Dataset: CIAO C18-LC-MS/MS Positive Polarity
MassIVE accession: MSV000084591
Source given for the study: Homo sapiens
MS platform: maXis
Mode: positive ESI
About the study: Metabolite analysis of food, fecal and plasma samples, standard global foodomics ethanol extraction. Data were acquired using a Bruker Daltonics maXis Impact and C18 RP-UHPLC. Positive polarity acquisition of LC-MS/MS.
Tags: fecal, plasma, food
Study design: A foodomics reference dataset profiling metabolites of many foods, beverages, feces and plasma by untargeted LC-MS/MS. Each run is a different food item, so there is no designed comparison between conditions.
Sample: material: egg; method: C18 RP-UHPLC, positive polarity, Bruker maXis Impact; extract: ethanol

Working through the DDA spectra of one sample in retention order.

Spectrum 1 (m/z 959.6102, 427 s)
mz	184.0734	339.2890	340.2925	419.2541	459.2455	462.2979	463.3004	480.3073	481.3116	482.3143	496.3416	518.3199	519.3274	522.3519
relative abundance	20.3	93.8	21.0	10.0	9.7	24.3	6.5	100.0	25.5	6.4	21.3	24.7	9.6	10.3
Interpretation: The ion is C46H93N2O14P2+. Likely class: Glycerophospholipids. (p = 0.97).
Fragment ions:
184.0734 C5H15NO4P+
339.2890 C21H39O3+
419.2541 C21H40O6P+
462.2979 C30H40NO3+
496.3416 C31H46NO4+

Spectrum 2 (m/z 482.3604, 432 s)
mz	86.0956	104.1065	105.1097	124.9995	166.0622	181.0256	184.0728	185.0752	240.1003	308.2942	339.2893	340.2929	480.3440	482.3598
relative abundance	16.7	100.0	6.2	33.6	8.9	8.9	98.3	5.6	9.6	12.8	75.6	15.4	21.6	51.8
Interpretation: C24H52NO6P, [M+H]+: LPC O-16:0 or an isomer (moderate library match). Compound class: ether lysophosphatidylcholine.
Fragment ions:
86.0956 C5H12N+
104.1065 C5H14NO+
124.9995 C2H6O4P+
166.0622 C5H13NO3P+
184.0728 C5H15NO4P+
482.3598 C24H53NO6P+ (precursor)

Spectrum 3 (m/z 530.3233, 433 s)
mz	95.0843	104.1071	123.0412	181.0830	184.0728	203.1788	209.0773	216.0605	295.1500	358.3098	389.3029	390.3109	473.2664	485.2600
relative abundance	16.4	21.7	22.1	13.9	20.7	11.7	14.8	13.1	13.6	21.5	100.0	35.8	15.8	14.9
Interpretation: The ion is C27H49NO7P+. Likely class: Glycerophospholipids. (p = 0.99).
Fragment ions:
95.0843 C7H11+
104.1071 C5H14NO+
184.0728 C5H15NO4P+
203.1788 C15H23+
358.3098 C24H40NO+
389.3029 C25H41O3+
390.3109 C21H45NO3P+

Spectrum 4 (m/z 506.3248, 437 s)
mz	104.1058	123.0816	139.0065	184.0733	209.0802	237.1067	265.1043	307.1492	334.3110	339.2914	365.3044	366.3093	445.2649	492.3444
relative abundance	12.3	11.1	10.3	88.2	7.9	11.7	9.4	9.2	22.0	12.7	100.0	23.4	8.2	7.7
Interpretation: Formula only (level 4): ion C25H49NO7P+; adduct uncertain.
Fragment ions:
104.1058 C5H14NO+
184.0733 C5H15NO4P+
339.2914 C24H37N+•
365.3044 C23H41O3+

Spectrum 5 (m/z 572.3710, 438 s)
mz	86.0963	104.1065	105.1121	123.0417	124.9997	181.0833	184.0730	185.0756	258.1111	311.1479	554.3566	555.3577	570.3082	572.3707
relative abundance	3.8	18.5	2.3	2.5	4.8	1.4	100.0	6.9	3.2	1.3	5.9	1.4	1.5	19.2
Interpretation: Level 3: LPC 22:4 | C30H54NO7P | [M+H]+.
Fragment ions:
104.1065 C5H14NO+
124.9997 C2H6O4P+
184.0730 C5H15NO4P+
554.3566 C30H53NO6P+ loss of H2O
572.3707 C30H55NO7P+ (precursor)

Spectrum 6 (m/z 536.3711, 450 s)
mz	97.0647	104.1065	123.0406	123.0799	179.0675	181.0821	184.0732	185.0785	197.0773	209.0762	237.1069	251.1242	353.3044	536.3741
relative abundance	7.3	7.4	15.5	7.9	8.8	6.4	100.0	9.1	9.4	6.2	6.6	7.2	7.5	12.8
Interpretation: Level 3: LPC 19:1 | C27H54NO7P | [M+H]+. Double-bond position and branching are not determined.
Fragment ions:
97.0647 C6H9O+
104.1065 C5H14NO+
123.0799 C8H11O+
184.0732 C5H15NO4P+
353.3044 C22H41O3+
536.3741 C27H55NO7P+ (precursor)

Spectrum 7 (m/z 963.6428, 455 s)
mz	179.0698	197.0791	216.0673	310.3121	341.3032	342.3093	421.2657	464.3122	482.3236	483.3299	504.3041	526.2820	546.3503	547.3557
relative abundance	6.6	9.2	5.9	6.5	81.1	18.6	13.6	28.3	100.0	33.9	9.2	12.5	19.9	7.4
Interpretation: The ion is C46H97N2O14P2+. (p = 0.95).
Fragment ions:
179.0698 C10H11O3+
197.0791 C10H13O4+
341.3032 C21H41O3+
464.3122 C23H47NO6P+

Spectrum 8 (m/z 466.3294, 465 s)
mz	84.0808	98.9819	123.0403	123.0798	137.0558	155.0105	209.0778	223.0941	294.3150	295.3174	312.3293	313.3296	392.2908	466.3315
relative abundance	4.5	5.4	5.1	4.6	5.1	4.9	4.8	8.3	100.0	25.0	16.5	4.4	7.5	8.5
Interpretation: C23H49NO6P+; most likely C23H48NO6P as [M+H]+. No structure assigned. Likely class: Glycerophospholipids. (p = 0.94).
Candidates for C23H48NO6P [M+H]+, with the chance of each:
CCCCCCCCC=CCCCCCCCCNCCOP(=O)(O)OCC(O)CO (in silico) (0.09)
none of these (0.91)
Fragment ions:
84.0808 C5H10N+
123.0798 C8H11O+
155.0105 C3H8O5P+
294.3150 C20H40N+
392.2908 C20H43NO4P+ loss of C3H6O2
466.3315 C23H49NO6P+ (precursor)

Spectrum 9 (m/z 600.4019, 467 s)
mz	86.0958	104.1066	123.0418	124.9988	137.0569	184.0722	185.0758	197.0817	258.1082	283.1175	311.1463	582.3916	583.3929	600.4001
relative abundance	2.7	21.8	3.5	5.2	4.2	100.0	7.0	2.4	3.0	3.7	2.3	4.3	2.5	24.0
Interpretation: Fragments are those of a lysophosphatidylcholine. Mass fits LPC 24:4, C32H58NO7P, as [M+H]+.
Fragment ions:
104.1066 C5H14NO+
124.9988 C2H6O4P+
184.0722 C5H15NO4P+
582.3916 C32H57NO6P+ loss of H2O
600.4001 C32H59NO7P+ (precursor)

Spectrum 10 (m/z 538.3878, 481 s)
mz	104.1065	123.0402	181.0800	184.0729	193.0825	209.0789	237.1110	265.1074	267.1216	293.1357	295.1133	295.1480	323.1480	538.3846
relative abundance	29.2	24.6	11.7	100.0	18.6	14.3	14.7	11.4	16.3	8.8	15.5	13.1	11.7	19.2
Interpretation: Lipid: LPC 19:0 (C27H56NO7P, [M+H]+). The spectrum gives chain length, not branching or attachment site.
Fragment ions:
104.1065 C5H14NO+
184.0729 C5H15NO4P+
538.3846 C27H57NO7P+ (precursor)

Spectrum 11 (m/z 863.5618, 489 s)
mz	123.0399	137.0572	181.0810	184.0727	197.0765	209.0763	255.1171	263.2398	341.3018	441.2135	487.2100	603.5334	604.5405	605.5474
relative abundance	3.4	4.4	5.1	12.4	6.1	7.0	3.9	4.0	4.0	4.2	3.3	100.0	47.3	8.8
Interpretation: C45H84O13P+; most likely C45H83O13P as [M+H]+. No structure assigned. Likely class: Glycerophospholipids. (p = 0.91).
Fragment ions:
184.0727 C9H12O4+•
603.5334 C39H71O4+
604.5405 C39H72O4+•
605.5474 C39H73O4+

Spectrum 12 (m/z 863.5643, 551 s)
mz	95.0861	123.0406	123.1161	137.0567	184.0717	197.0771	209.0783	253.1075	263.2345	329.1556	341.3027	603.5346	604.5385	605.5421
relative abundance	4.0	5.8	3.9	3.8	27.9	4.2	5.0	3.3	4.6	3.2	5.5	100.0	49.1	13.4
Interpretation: C45H84O13P+; most likely C45H83O13P as [M+H]+. No structure assigned. Likely class: Glycerophospholipids. (p = 0.92).
Fragment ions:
95.0861 C7H11+
184.0717 C9H12O4+•
341.3027 C21H41O3+
603.5346 C39H71O4+

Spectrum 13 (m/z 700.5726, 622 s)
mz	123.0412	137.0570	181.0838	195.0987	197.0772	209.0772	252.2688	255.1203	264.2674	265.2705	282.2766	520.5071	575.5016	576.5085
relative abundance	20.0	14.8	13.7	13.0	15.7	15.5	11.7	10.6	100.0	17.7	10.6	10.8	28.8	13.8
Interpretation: [M+H]+ of HexCer 18:1;O2/16:0, C40H77NO8 (rule-based lipid annotation). Double-bond positions are not determined.
Fragment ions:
264.2674 C18H34N+
520.5071 C34H66NO2+
575.5016 C37H67O4+
576.5085 C37H68O4+•

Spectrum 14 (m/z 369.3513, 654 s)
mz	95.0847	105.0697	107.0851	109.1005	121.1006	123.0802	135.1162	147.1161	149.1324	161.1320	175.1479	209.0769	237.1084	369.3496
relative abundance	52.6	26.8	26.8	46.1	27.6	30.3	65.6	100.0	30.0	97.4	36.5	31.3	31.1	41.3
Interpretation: The ion is C27H45+. Likely class: Steroids and steroid derivatives. (p = 1.00).
Fragment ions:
95.0847 C7H11+
105.0697 C8H9+
107.0851 C8H11+
109.1005 C8H13+
121.1006 C9H13+
135.1162 C10H15+
147.1161 C11H15+
149.1324 C11H17+
161.1320 C12H17+
175.1479 C13H19+
369.3496 C27H45+ (precursor)
